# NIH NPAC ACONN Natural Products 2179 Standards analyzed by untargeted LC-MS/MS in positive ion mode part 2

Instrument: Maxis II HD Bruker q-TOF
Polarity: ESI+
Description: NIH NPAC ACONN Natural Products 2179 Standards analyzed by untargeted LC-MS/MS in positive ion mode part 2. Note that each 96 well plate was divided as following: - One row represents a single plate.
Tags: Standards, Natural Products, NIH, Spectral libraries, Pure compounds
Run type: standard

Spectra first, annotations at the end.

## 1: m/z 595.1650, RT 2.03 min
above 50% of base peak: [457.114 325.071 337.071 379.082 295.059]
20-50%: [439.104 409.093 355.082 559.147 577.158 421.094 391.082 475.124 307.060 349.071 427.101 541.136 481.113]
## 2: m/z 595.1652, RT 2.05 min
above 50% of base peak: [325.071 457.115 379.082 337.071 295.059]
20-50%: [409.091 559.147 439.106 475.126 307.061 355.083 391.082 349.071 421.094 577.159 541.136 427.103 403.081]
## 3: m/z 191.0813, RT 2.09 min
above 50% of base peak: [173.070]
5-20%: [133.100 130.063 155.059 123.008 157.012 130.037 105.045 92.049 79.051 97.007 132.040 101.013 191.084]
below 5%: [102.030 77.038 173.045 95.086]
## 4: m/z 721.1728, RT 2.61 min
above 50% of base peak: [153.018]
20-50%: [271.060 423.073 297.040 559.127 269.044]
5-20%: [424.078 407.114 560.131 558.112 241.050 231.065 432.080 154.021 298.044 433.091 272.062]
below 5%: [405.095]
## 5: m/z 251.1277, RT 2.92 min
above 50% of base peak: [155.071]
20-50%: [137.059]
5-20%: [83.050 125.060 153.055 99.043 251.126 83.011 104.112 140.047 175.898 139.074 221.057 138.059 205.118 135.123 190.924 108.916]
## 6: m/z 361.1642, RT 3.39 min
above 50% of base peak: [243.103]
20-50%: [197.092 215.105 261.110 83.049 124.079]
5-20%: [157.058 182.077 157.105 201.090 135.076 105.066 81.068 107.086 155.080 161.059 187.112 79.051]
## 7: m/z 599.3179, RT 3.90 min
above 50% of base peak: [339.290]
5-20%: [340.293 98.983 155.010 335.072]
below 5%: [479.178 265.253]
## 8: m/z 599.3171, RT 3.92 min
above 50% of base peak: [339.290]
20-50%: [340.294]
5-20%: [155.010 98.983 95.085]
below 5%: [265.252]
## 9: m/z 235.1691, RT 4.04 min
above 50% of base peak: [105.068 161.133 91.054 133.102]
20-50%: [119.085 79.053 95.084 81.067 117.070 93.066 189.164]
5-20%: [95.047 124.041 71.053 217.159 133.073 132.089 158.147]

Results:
1 (595.1650): Composition C27H31O15+; not identified further.
2 (595.1652): Composition C27H31O15+; not identified further.
3 (191.0813): Likely formula C10H10N2O2 ([M+H]+, ion C10H11N2O2+).
Ranked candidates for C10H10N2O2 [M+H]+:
2-[(1S)-1-hydroxyethyl]-1H-quinazolin-4-one, CC(O)c1nc(O)c2ccccc2n1, p=0.43
CC(O)c1ncc2cccc(O)c2n1 (in silico), p=0.03
other, p=0.54
4 (721.1728): Likely formula C36H32O16 ([M+H]+, ion C36H33O16+). Class: Flavonoids.
5 (251.1277): Composition C14H19O4+; not identified further.
6 (361.1642): Composition C20H25O6+; not identified further.
7 (599.3179): Likely formula C27H51O12P ([M+H]+, ion C27H52O12P+). Class: Glycerophospholipids.
8 (599.3171): Likely formula C27H51O12P ([M+H]+, ion C27H52O12P+).
9 (235.1691): Composition C15H23O2+; not identified further. Class: Prenol lipids.
